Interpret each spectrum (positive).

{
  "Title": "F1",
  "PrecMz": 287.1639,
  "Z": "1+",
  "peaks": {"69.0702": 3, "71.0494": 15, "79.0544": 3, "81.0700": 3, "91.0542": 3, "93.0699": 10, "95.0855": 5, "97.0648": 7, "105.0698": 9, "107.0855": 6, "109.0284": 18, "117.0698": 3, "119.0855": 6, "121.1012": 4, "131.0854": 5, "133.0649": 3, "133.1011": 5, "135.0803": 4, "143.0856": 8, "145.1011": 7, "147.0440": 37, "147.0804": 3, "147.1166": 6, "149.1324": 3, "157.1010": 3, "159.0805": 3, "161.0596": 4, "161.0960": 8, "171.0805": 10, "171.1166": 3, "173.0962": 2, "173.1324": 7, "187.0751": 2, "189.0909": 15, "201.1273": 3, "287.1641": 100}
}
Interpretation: The ion is C18H23O3+. Observed at 4.9 min.
Peaks:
- 287.1641 = precursor
- 201.1273 = C14H17O+ loss of C4H6O2
- 189.0909 = C12H13O2+ loss of C6H10O
- 187.0751 = C12H11O2+ loss of C6H12O
- 173.1324 = C13H17+ loss of C5H6O3
- 173.0962 = C12H13O+ loss of C6H10O2
- 171.1166 = C13H15+ loss of C5H8O3
- 171.0805 = C12H11O+ loss of C6H12O2
- 161.0960 = C11H13O+ loss of C7H10O2
- 161.0596 = C10H9O2+ loss of C8H14O
- 159.0805 = C11H11O+ loss of C7H12O2
- 157.1010 = C12H13+ loss of C6H10O3
- 149.1324 = C11H17+ loss of C7H6O3
- 147.0804 = C10H11O+ loss of C8H12O2
- 147.0440 = C9H7O2+ loss of C9H16O
- 145.1011 = C11H13+ loss of C7H10O3
- 143.0856 = C11H11+ loss of C7H12O3
- 135.0803 = C9H11O+ loss of C9H12O2
- 133.0649 = C9H9O+ loss of C9H14O2
- 131.0854 = C10H11+ loss of C8H12O3
- 119.0855 = C9H11+ loss of C9H12O3
- 117.0698 = C9H9+ loss of C9H14O3
- 109.0284 = C6H5O2+ loss of C12H18O
- 107.0855 = C8H11+ loss of C10H12O3
- 105.0698 = C8H9+ loss of C10H14O3
- 97.0648 = C6H9O+ loss of C12H14O2
- 95.0855 = C7H11+ loss of C11H12O3
- 93.0699 = C7H9+ loss of C11H14O3
- 91.0542 = C7H7+ loss of C11H16O3
- 81.0700 = C6H9+
- 79.0544 = C6H7+
- 71.0494 = C4H7O+
- 69.0702 = C5H9+

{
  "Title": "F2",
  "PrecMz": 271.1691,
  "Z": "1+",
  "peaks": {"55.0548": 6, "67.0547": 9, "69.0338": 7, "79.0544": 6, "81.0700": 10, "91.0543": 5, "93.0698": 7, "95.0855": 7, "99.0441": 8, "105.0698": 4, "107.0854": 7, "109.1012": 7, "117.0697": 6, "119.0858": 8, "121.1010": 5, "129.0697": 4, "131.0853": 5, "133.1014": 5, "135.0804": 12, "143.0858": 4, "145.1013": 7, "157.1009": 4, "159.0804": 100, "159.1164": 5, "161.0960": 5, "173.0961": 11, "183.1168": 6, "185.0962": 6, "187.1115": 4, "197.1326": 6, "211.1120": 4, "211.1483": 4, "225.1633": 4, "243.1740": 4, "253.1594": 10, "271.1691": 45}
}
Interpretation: The ion is C18H23O2+. Observed at 4.9 min.
Peaks:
- 271.1691 = precursor
- 253.1594 = C18H21O+ loss of H2O
- 225.1633 = C17H21+ loss of CH2O2
- 211.1483 = C16H19+ loss of C2H4O2
- 211.1120 = C15H15O+ loss of C3H8O
- 197.1326 = C15H17+ loss of C3H6O2
- 185.0962 = C13H13O+ loss of C5H10O
- 183.1168 = C14H15+ loss of C4H8O2
- 173.0961 = C12H13O+ loss of C6H10O
- 161.0960 = C11H13O+ loss of C7H10O
- 159.1164 = C12H15+ loss of C6H8O2
- 159.0804 = C11H11O+ loss of C7H12O
- 145.1013 = C11H13+ loss of C7H10O2
- 143.0858 = C11H11+ loss of C7H12O2
- 135.0804 = C9H11O+ loss of C9H12O
- 131.0853 = C10H11+ loss of C8H12O2
- 129.0697 = C10H9+ loss of C8H14O2
- 119.0858 = C9H11+ loss of C9H12O2
- 117.0697 = C9H9+ loss of C9H14O2
- 109.1012 = C8H13+ loss of C10H10O2
- 107.0854 = C8H11+ loss of C10H12O2
- 105.0698 = C8H9+ loss of C10H14O2
- 99.0441 = C5H7O2+ loss of C13H16
- 95.0855 = C7H11+ loss of C11H12O2
- 93.0698 = C7H9+ loss of C11H14O2
- 91.0543 = C7H7+ loss of C11H16O2
- 81.0700 = C6H9+ loss of C12H14O2
- 79.0544 = C6H7+ loss of C12H16O2
- 69.0338 = C4H5O+
- 67.0547 = C5H7+
- 55.0548 = C4H7+

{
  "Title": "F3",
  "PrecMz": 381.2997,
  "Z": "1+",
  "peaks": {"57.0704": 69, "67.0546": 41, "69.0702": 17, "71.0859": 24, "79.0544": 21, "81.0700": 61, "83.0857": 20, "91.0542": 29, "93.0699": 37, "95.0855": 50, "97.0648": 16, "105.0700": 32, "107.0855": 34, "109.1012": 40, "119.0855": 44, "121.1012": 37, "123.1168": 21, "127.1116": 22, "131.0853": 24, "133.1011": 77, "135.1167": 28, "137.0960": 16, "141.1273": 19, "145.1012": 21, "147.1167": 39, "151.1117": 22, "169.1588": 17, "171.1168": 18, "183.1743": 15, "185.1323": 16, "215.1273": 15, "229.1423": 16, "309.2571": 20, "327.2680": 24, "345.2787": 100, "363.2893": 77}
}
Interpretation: The ion is C23H41O4+. Observed at 5.0 min.
Peaks:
- 363.2893 = C23H39O3+ loss of H2O
- 345.2787 = C23H37O2+ loss of 2 H2O
- 327.2680 = C23H35O+ loss of 3 H2O
- 309.2571 = C23H33+ loss of H8O4
- 215.1273 = C11H19O4+ loss of C12H22
- 185.1323 = C14H17+ loss of C9H24O4
- 183.1743 = C12H23O+ loss of C11H18O3
- 171.1168 = C13H15+
- 169.1588 = C11H21O+
- 151.1117 = C10H15O+
- 145.1012 = C11H13+
- 141.1273 = C9H17O+
- 137.0960 = C9H13O+
- 131.0853 = C10H11+
- 127.1116 = C8H15O+
- 123.1168 = C9H15+
- 119.0855 = C9H11+
- 109.1012 = C8H13+
- 107.0855 = C8H11+
- 105.0700 = C8H9+
- 97.0648 = C6H9O+
- 95.0855 = C7H11+
- 93.0699 = C7H9+
- 91.0542 = C7H7+
- 83.0857 = C6H11+
- 81.0700 = C6H9+
- 79.0544 = C6H7+
- 71.0859 = C5H11+
- 69.0702 = C5H9+
- 67.0546 = C5H7+
- 57.0704 = C4H9+

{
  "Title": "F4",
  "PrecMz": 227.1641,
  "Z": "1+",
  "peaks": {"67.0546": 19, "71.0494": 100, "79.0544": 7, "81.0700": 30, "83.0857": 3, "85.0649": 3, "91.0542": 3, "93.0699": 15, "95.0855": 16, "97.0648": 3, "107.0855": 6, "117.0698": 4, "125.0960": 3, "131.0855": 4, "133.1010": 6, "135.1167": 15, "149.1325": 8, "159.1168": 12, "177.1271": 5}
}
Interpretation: The ion is C13H23O3+. Likely class: Fatty Acyls. Observed at 5.0 min.
Peaks:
- 177.1271 = C12H17O+ loss of CH6O2
- 159.1168 = C12H15+ loss of CH8O3
- 149.1325 = C11H17+ loss of C2H6O3
- 131.0855 = C10H11+ loss of C3H12O3
- 117.0698 = C9H9+ loss of C4H14O3
- 107.0855 = C8H11+ loss of C5H12O3
- 95.0855 = C7H11+ loss of C6H12O3
- 93.0699 = C7H9+ loss of C6H14O3
- 81.0700 = C6H9+ loss of C7H14O3
- 79.0544 = C6H7+ loss of C7H16O3
- 71.0494 = C4H7O+ loss of C9H16O2
- 67.0546 = C5H7+ loss of C8H16O3

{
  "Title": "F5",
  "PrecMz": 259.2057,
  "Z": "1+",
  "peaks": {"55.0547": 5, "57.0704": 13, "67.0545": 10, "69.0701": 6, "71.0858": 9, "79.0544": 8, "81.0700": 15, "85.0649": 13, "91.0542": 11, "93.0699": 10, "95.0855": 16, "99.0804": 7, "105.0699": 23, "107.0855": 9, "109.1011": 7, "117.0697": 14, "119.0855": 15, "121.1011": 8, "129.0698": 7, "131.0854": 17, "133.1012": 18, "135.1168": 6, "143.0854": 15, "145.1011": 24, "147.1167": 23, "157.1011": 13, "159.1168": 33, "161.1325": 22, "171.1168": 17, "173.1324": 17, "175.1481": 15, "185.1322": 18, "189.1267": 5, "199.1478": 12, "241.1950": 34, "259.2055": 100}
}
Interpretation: The ion is C18H27O+. Observed at 5.0 min.
Peaks:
- 259.2055 = precursor
- 241.1950 = C18H25+ loss of H2O
- 199.1478 = C15H19+ loss of C3H8O
- 189.1267 = C13H17O+ loss of C5H10
- 185.1322 = C14H17+ loss of C4H10O
- 175.1481 = C13H19+ loss of C5H8O
- 173.1324 = C13H17+ loss of C5H10O
- 171.1168 = C13H15+ loss of C5H12O
- 161.1325 = C12H17+ loss of C6H10O
- 159.1168 = C12H15+ loss of C6H12O
- 157.1011 = C12H13+ loss of C6H14O
- 145.1011 = C11H13+ loss of C7H14O
- 143.0854 = C11H11+ loss of C7H16O
- 131.0854 = C10H11+ loss of C8H16O
- 129.0698 = C10H9+ loss of C8H18O
- 119.0855 = C9H11+ loss of C9H16O
- 117.0697 = C9H9+ loss of C9H18O
- 109.1011 = C8H13+ loss of C10H14O
- 107.0855 = C8H11+ loss of C10H16O
- 105.0699 = C8H9+ loss of C10H18O
- 99.0804 = C6H11O+ loss of C12H16
- 95.0855 = C7H11+ loss of C11H16O
- 93.0699 = C7H9+ loss of C11H18O
- 91.0542 = C7H7+ loss of C11H20O
- 85.0649 = C5H9O+ loss of C13H18
- 81.0700 = C6H9+ loss of C12H18O
- 79.0544 = C6H7+ loss of C12H20O
- 71.0858 = C5H11+ loss of C13H16O
- 69.0701 = C5H9+ loss of C13H18O
- 67.0545 = C5H7+ loss of C13H20O
- 57.0704 = C4H9+
- 55.0547 = C4H7+

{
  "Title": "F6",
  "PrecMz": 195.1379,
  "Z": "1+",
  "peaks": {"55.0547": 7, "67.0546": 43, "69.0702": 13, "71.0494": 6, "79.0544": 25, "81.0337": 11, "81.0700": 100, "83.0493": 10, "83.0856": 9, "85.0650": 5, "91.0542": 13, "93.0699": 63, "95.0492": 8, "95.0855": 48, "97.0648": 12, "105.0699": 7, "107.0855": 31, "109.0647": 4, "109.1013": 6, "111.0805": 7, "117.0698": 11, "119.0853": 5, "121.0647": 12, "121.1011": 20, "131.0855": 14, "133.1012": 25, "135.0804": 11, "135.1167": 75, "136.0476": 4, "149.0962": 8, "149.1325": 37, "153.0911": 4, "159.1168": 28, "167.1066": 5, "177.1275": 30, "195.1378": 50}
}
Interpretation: The ion is C12H19O2+. Observed at 5.0 min.
Peaks:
- 195.1378 = precursor
- 177.1275 = C12H17O+ loss of H2O
- 167.1066 = C10H15O2+ loss of C2H4
- 159.1168 = C12H15+ loss of 2 H2O
- 149.1325 = C11H17+ loss of CH2O2
- 149.0962 = C10H13O+ loss of C2H6O
- 135.0804 = C9H11O+ loss of C3H8O
- 131.0855 = C10H11+ loss of C2H8O2
- 121.0647 = C8H9O+ loss of C4H10O
- 119.0853 = C9H11+ loss of C3H8O2
- 117.0698 = C9H9+ loss of C3H10O2
- 111.0805 = C7H11O+ loss of C5H8O
- 109.1013 = C8H13+ loss of C4H6O2
- 109.0647 = C7H9O+ loss of C5H10O
- 107.0855 = C8H11+ loss of C4H8O2
- 105.0699 = C8H9+ loss of C4H10O2
- 97.0648 = C6H9O+ loss of C6H10O
- 95.0855 = C7H11+ loss of C5H8O2
- 95.0492 = C6H7O+ loss of C6H12O
- 93.0699 = C7H9+ loss of C5H10O2
- 91.0542 = C7H7+ loss of C5H12O2
- 85.0650 = C5H9O+ loss of C7H10O
- 83.0856 = C6H11+ loss of C6H8O2
- 83.0493 = C5H7O+ loss of C7H12O
- 81.0700 = C6H9+ loss of C6H10O2
- 81.0337 = C5H5O+ loss of C7H14O
- 79.0544 = C6H7+ loss of C6H12O2
- 71.0494 = C4H7O+ loss of C8H12O
- 69.0702 = C5H9+ loss of C7H10O2
- 67.0546 = C5H7+ loss of C7H12O2
- 55.0547 = C4H7+ loss of C8H12O2

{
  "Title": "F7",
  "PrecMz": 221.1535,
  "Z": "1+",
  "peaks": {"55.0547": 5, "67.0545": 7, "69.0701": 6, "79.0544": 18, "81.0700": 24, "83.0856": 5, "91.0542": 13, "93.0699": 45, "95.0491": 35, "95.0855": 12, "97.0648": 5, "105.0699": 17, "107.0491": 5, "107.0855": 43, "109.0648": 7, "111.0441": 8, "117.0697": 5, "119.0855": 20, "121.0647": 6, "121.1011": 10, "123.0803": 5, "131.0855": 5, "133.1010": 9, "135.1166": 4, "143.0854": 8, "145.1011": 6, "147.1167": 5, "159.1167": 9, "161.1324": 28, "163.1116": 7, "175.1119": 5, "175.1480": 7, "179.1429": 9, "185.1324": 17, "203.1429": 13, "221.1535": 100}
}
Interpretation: The ion is C14H21O2+. Observed at 5.0 min.
Peaks:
- 221.1535 = precursor
- 203.1429 = C14H19O+ loss of H2O
- 185.1324 = C14H17+ loss of 2 H2O
- 179.1429 = C12H19O+ loss of C2H2O
- 175.1480 = C13H19+ loss of CH2O2
- 175.1119 = C12H15O+ loss of C2H6O
- 163.1116 = C11H15O+ loss of C3H6O
- 161.1324 = C12H17+ loss of C2H4O2
- 159.1167 = C12H15+ loss of C2H6O2
- 145.1011 = C11H13+ loss of C3H8O2
- 143.0854 = C11H11+ loss of C3H10O2
- 131.0855 = C10H11+ loss of C4H10O2
- 123.0803 = C8H11O+ loss of C6H10O
- 121.0647 = C8H9O+ loss of C6H12O
- 119.0855 = C9H11+ loss of C5H10O2
- 117.0697 = C9H9+ loss of C5H12O2
- 111.0441 = C6H7O2+ loss of C8H14
- 109.0648 = C7H9O+ loss of C7H12O
- 107.0855 = C8H11+ loss of C6H10O2
- 107.0491 = C7H7O+ loss of C7H14O
- 105.0699 = C8H9+ loss of C6H12O2
- 97.0648 = C6H9O+ loss of C8H12O
- 95.0855 = C7H11+ loss of C7H10O2
- 95.0491 = C6H7O+ loss of C8H14O
- 93.0699 = C7H9+ loss of C7H12O2
- 91.0542 = C7H7+ loss of C7H14O2
- 83.0856 = C6H11+ loss of C8H10O2
- 81.0700 = C6H9+ loss of C8H12O2
- 79.0544 = C6H7+ loss of C8H14O2
- 69.0701 = C5H9+ loss of C9H12O2
- 67.0545 = C5H7+ loss of C9H14O2
- 55.0547 = C4H7+ loss of C10H14O2

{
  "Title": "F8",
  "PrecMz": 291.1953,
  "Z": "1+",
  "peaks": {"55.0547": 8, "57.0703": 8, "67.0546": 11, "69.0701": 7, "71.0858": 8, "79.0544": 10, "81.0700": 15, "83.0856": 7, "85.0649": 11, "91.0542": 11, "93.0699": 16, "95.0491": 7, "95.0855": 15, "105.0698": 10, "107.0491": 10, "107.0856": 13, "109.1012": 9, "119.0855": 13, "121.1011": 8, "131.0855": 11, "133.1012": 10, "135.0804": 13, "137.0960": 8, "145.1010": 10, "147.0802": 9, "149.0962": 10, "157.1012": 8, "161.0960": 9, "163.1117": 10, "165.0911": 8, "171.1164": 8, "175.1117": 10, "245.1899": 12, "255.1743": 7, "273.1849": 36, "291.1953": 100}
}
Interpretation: Level 3: related to FA 18:4, with +O -H2 (+13.9793 Da). So [M+H]+ of C18H26O3. Suggests CH2 oxidized to a carbonyl. The scaffold is a hypothesis. Observed at 5.0 min.
Peaks:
- 291.1953 = precursor
- 273.1849 = C18H25O2+ loss of H2O
- 175.1117 = C12H15O+ loss of C6H12O2
- 171.1164 = C13H15+ loss of C5H12O3
- 165.0911 = C10H13O2+ loss of C8H14O
- 163.1117 = C11H15O+ loss of C7H12O2
- 161.0960 = C11H13O+ loss of C7H14O2
- 149.0962 = C10H13O+ loss of C8H14O2
- 147.0802 = C10H11O+ loss of C8H16O2
- 145.1010 = C11H13+ loss of C7H14O3
- 137.0960 = C9H13O+ loss of C9H14O2
- 135.0804 = C9H11O+ loss of C9H16O2
- 131.0855 = C10H11+ loss of C8H16O3
- 119.0855 = C9H11+ loss of C9H16O3
- 109.1012 = C8H13+ loss of C10H14O3
- 107.0856 = C8H11+ loss of C10H16O3
- 107.0491 = C7H7O+ loss of C11H20O2
- 105.0698 = C8H9+ loss of C10H18O3
- 95.0855 = C7H11+ loss of C11H16O3
- 95.0491 = C6H7O+ loss of C12H20O2
- 93.0699 = C7H9+ loss of C11H18O3
- 91.0542 = C7H7+
- 85.0649 = C5H9O+
- 83.0856 = C6H11+
- 81.0700 = C6H9+
- 79.0544 = C6H7+
- 71.0858 = C5H11+
- 69.0701 = C5H9+
- 67.0546 = C5H7+
- 57.0703 = C4H9+
- 55.0547 = C4H7+

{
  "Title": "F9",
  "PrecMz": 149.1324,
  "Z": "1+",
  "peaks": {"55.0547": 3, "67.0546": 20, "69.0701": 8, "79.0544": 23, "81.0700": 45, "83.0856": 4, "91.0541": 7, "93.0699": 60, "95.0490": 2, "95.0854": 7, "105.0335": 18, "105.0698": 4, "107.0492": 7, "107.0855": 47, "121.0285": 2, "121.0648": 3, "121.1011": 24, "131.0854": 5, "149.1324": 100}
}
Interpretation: The ion is C11H17+. Observed at 5.1 min.
Peaks:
- 149.1324 = precursor
- 107.0855 = C8H11+ loss of C3H6
- 105.0698 = C8H9+ loss of C3H8
- 95.0854 = C7H11+ loss of C4H6
- 93.0699 = C7H9+ loss of C4H8
- 91.0541 = C7H7+ loss of C4H10
- 83.0856 = C6H11+ loss of C5H6
- 81.0700 = C6H9+ loss of C5H8
- 79.0544 = C6H7+ loss of C5H10
- 69.0701 = C5H9+ loss of C6H8
- 67.0546 = C5H7+ loss of C6H10
- 55.0547 = C4H7+ loss of C7H10

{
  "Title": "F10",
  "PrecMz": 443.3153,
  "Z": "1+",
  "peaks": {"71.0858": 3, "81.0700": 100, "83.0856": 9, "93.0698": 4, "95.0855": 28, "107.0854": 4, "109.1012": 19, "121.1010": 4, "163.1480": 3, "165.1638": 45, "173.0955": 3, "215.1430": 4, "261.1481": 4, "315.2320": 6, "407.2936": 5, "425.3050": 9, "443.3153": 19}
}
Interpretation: The ion is C28H43O4+. Observed at 5.1 min.
Peaks:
- 443.3153 = precursor
- 425.3050 = C28H41O3+ loss of H2O
- 407.2936 = C28H39O2+ loss of 2 H2O
- 315.2320 = C21H31O2+ loss of C7H12O2
- 165.1638 = C12H21+
- 109.1012 = C8H13+
- 95.0855 = C7H11+
- 83.0856 = C6H11+
- 81.0700 = C6H9+

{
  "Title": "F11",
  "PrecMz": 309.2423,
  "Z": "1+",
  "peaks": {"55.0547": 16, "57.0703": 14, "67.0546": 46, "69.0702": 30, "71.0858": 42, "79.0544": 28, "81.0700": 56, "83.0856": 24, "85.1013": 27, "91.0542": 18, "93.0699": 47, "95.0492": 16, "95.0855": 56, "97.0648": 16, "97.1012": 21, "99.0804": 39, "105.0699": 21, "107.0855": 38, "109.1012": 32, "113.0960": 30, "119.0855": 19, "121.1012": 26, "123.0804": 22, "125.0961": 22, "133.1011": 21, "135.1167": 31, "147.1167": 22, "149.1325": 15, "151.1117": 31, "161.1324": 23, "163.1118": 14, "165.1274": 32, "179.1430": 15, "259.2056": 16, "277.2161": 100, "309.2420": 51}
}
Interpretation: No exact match. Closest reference: FA 18:3;O ([M+H]+ 295.2268), shifted by +14.0157 (+CH2). Ion C19H33O3+, neutral C19H32O3. Suggests one more CH2 (methylated form or homolog). Treat the relationship as a lead only. Observed at 5.1 min.
Peaks:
- 309.2420 = precursor
- 277.2161 = C18H29O2+ loss of CH4O
- 179.1430 = C12H19O+ loss of C7H14O2
- 165.1274 = C11H17O+ loss of C8H16O2
- 163.1118 = C11H15O+ loss of C8H18O2
- 161.1324 = C12H17+ loss of C7H16O3
- 151.1117 = C10H15O+ loss of C9H18O2
- 149.1325 = C11H17+ loss of C8H16O3
- 125.0961 = C8H13O+ loss of C11H20O2
- 123.0804 = C8H11O+ loss of C11H22O2
- 119.0855 = C9H11+ loss of C10H22O3
- 113.0960 = C7H13O+ loss of C12H20O2
- 109.1012 = C8H13+
- 107.0855 = C8H11+
- 105.0699 = C8H9+
- 99.0804 = C6H11O+
- 97.1012 = C7H13+
- 97.0648 = C6H9O+
- 95.0855 = C7H11+
- 95.0492 = C6H7O+
- 93.0699 = C7H9+
- 91.0542 = C7H7+
- 85.1013 = C6H13+
- 83.0856 = C6H11+
- 81.0700 = C6H9+
- 79.0544 = C6H7+
- 71.0858 = C5H11+
- 69.0702 = C5H9+
- 67.0546 = C5H7+
- 57.0703 = C4H9+
- 55.0547 = C4H7+

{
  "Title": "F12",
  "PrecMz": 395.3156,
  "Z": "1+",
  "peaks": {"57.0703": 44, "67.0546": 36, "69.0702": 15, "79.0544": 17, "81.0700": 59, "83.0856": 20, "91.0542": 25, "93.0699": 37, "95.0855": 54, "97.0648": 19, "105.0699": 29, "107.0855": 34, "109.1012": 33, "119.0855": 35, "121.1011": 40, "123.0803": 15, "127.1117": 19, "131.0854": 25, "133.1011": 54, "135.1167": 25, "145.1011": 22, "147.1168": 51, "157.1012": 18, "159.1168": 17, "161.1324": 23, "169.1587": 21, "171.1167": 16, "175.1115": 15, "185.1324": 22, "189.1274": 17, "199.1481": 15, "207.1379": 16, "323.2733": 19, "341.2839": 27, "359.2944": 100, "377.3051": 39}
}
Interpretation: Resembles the [M+H-H2O]+ spectrum of FA 18:2;O3 (m/z 311.2217); the precursor differs by +C6H12. Ion formula C24H43O4+. Suggests C6H12 more (longer chain). The formula is firmer than the structure. Observed at 5.1 min.
Peaks:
- 377.3051 = C24H41O3+ loss of H2O
- 359.2944 = C24H39O2+ loss of 2 H2O
- 341.2839 = C24H37O+ loss of 3 H2O
- 323.2733 = C24H35+ loss of H8O4
- 171.1167 = C13H15+
- 161.1324 = C12H17+
- 159.1168 = C12H15+
- 145.1011 = C11H13+
- 131.0854 = C10H11+
- 123.0803 = C8H11O+
- 119.0855 = C9H11+
- 109.1012 = C8H13+
- 107.0855 = C8H11+
- 105.0699 = C8H9+
- 97.0648 = C6H9O+
- 95.0855 = C7H11+
- 93.0699 = C7H9+
- 91.0542 = C7H7+
- 83.0856 = C6H11+
- 81.0700 = C6H9+
- 79.0544 = C6H7+
- 69.0702 = C5H9+
- 67.0546 = C5H7+

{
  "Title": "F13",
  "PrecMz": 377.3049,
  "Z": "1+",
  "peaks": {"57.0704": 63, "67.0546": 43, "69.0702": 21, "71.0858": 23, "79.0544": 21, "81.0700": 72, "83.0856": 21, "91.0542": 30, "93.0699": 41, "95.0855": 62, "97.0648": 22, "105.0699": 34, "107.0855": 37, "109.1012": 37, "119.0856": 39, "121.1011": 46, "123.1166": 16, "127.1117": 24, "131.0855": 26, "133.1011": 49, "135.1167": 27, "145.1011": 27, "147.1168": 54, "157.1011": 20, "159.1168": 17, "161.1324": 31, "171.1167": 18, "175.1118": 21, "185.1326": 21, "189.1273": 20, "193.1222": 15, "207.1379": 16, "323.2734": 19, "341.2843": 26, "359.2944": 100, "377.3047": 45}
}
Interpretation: The ion is C24H41O3+. Co-elutes with F12, which gives this ion as a fragment: possibly formed in the source. Observed at 5.1 min.
Peaks:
- 377.3047 = precursor
- 359.2944 = C24H39O2+ loss of H2O
- 341.2843 = C24H37O+ loss of 2 H2O
- 323.2734 = C24H35+ loss of 3 H2O
- 207.1379 = C13H19O2+ loss of C11H22O
- 193.1222 = C12H17O2+ loss of C12H24O
- 189.1273 = C13H17O+ loss of C11H24O2
- 185.1326 = C14H17+ loss of C10H24O3
- 175.1118 = C12H15O+
- 171.1167 = C13H15+
- 161.1324 = C12H17+
- 159.1168 = C12H15+
- 157.1011 = C12H13+
- 145.1011 = C11H13+
- 131.0855 = C10H11+
- 127.1117 = C8H15O+
- 123.1166 = C9H15+
- 119.0856 = C9H11+
- 109.1012 = C8H13+
- 107.0855 = C8H11+
- 105.0699 = C8H9+
- 97.0648 = C6H9O+
- 95.0855 = C7H11+
- 93.0699 = C7H9+
- 91.0542 = C7H7+
- 83.0856 = C6H11+
- 81.0700 = C6H9+
- 79.0544 = C6H7+
- 71.0858 = C5H11+
- 69.0702 = C5H9+
- 67.0546 = C5H7+
- 57.0704 = C4H9+

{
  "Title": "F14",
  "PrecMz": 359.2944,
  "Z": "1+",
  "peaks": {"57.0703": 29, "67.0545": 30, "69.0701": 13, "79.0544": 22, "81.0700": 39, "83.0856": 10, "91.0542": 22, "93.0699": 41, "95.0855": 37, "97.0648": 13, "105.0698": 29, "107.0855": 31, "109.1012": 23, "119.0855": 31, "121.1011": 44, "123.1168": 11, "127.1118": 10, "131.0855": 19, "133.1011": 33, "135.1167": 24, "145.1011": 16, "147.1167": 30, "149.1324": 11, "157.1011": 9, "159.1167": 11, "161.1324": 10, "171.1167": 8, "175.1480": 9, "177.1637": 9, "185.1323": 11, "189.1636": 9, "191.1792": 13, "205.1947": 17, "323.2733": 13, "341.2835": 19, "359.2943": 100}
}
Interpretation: The ion is C24H39O2+. Observed at 5.1 min.
Peaks:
- 359.2943 = precursor
- 341.2835 = C24H37O+ loss of H2O
- 323.2733 = C24H35+ loss of 2 H2O
- 205.1947 = C15H25+ loss of C9H14O2
- 191.1792 = C14H23+ loss of C10H16O2
- 189.1636 = C14H21+ loss of C10H18O2
- 185.1323 = C14H17+ loss of C10H22O2
- 177.1637 = C13H21+ loss of C11H18O2
- 175.1480 = C13H19+ loss of C11H20O2
- 171.1167 = C13H15+ loss of C11H24O2
- 161.1324 = C12H17+ loss of C12H22O2
- 159.1167 = C12H15+
- 157.1011 = C12H13+
- 149.1324 = C11H17+
- 145.1011 = C11H13+
- 131.0855 = C10H11+
- 127.1118 = C8H15O+
- 123.1168 = C9H15+
- 119.0855 = C9H11+
- 109.1012 = C8H13+
- 107.0855 = C8H11+
- 105.0698 = C8H9+
- 97.0648 = C6H9O+
- 95.0855 = C7H11+
- 93.0699 = C7H9+
- 91.0542 = C7H7+
- 83.0856 = C6H11+
- 81.0700 = C6H9+
- 79.0544 = C6H7+
- 69.0701 = C5H9+
- 67.0545 = C5H7+
- 57.0703 = C4H9+

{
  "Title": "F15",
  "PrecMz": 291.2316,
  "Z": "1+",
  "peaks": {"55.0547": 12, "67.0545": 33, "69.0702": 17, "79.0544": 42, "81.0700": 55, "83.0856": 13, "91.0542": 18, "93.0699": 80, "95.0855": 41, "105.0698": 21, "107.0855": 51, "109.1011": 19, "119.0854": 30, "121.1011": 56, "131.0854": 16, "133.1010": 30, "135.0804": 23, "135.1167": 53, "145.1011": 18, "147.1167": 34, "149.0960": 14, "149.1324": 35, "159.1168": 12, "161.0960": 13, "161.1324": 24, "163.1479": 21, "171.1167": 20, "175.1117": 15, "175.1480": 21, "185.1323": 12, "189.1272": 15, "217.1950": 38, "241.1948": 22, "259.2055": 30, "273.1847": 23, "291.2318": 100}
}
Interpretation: The ion is C19H31O2+. Likely class: Fatty Acyls. Observed at 5.1 min.
Peaks:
- 291.2318 = precursor
- 259.2055 = C18H27O+ loss of CH4O
- 241.1948 = C18H25+ loss of CH6O2
- 217.1950 = C16H25+ loss of C3H6O2
- 189.1272 = C13H17O+ loss of C6H14O
- 175.1480 = C13H19+ loss of C6H12O2
- 175.1117 = C12H15O+ loss of C7H16O
- 163.1479 = C12H19+ loss of C7H12O2
- 161.1324 = C12H17+ loss of C7H14O2
- 161.0960 = C11H13O+ loss of C8H18O
- 159.1168 = C12H15+ loss of C7H16O2
- 149.1324 = C11H17+ loss of C8H14O2
- 149.0960 = C10H13O+ loss of C9H18O
- 145.1011 = C11H13+ loss of C8H18O2
- 135.0804 = C9H11O+ loss of C10H20O
- 131.0854 = C10H11+ loss of C9H20O2
- 119.0854 = C9H11+ loss of C10H20O2
- 109.1011 = C8H13+ loss of C11H18O2
- 107.0855 = C8H11+ loss of C11H20O2
- 105.0698 = C8H9+ loss of C11H22O2
- 95.0855 = C7H11+ loss of C12H20O2
- 93.0699 = C7H9+ loss of C12H22O2
- 91.0542 = C7H7+
- 83.0856 = C6H11+
- 81.0700 = C6H9+
- 79.0544 = C6H7+
- 69.0702 = C5H9+
- 67.0545 = C5H7+
- 55.0547 = C4H7+

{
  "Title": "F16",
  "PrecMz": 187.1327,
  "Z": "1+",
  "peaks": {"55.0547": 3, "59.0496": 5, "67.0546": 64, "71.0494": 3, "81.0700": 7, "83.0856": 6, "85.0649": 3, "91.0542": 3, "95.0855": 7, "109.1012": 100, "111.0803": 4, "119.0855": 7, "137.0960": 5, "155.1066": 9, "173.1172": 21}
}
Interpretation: The ion is C10H19O3+. Observed at 5.1 min.
Peaks:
- 173.1172 = C9H17O3+ loss of CH2
- 155.1066 = C9H15O2+ loss of CH4O
- 137.0960 = C9H13O+ loss of CH6O2
- 119.0855 = C9H11+ loss of CH8O3
- 109.1012 = C8H13+ loss of C2H6O3
- 95.0855 = C7H11+ loss of C3H8O3
- 83.0856 = C6H11+ loss of C4H8O3
- 81.0700 = C6H9+ loss of C4H10O3
- 67.0546 = C5H7+ loss of C5H12O3
- 59.0496 = C3H7O+ loss of C7H12O2

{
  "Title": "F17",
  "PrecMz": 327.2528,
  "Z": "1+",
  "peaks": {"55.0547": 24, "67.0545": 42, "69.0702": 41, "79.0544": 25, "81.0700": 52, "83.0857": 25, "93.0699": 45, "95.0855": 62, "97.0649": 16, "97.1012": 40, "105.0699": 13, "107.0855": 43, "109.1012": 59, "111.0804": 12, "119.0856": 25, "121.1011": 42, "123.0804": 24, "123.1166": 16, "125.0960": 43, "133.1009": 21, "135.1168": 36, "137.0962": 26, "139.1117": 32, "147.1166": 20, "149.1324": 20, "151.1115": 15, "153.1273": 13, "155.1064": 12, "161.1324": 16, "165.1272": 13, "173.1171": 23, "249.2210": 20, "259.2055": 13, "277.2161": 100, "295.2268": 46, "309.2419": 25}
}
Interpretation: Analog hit: FA 18:1;O methyl ester | [M+H-H2O]+ | delta +31.9898 | +O2. Ion formula C19H35O4+. Probably two more oxygens; the site is not known. The link is tentative. Observed at 5.1 min.
Peaks:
- 295.2268 = C18H31O3+ loss of CH4O
- 277.2161 = C18H29O2+ loss of CH6O2
- 165.1272 = C11H17O+ loss of C8H18O3
- 161.1324 = C12H17+ loss of C7H18O4
- 155.1064 = C9H15O2+ loss of C10H20O2
- 153.1273 = C10H17O+ loss of C9H18O3
- 151.1115 = C10H15O+ loss of C9H20O3
- 149.1324 = C11H17+ loss of C8H18O4
- 139.1117 = C9H15O+ loss of C10H20O3
- 137.0962 = C9H13O+ loss of C10H22O3
- 125.0960 = C8H13O+
- 123.1166 = C9H15+
- 119.0856 = C9H11+
- 111.0804 = C7H11O+
- 109.1012 = C8H13+
- 107.0855 = C8H11+
- 105.0699 = C8H9+
- 97.1012 = C7H13+
- 97.0649 = C6H9O+
- 95.0855 = C7H11+
- 93.0699 = C7H9+
- 83.0857 = C6H11+
- 81.0700 = C6H9+
- 79.0544 = C6H7+
- 69.0702 = C5H9+
- 67.0545 = C5H7+
- 55.0547 = C4H7+

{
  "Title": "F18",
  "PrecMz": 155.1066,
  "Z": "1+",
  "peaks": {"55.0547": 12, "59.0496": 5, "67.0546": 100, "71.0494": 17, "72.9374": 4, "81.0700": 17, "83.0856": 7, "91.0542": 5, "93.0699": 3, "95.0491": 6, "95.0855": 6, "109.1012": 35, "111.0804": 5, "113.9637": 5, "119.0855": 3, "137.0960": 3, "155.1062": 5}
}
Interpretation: Likely formula C9H14O2 ([M+H]+, ion C9H15O2+). Observed at 5.1 min.
Peaks:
- 155.1062 = precursor
- 111.0804 = C7H11O+ loss of C2H4O
- 109.1012 = C8H13+ loss of CH2O2
- 95.0855 = C7H11+ loss of C2H4O2
- 95.0491 = C6H7O+ loss of C3H8O
- 91.0542 = C7H7+ loss of C2H8O2
- 83.0856 = C6H11+ loss of C3H4O2
- 81.0700 = C6H9+ loss of C3H6O2
- 71.0494 = C4H7O+ loss of C5H8O
- 67.0546 = C5H7+ loss of C4H8O2
- 59.0496 = C3H7O+ loss of C6H8O
- 55.0547 = C4H7+ loss of C5H8O2

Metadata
Source given for the study: environmental samples
MS platform: Q Exactive
Method: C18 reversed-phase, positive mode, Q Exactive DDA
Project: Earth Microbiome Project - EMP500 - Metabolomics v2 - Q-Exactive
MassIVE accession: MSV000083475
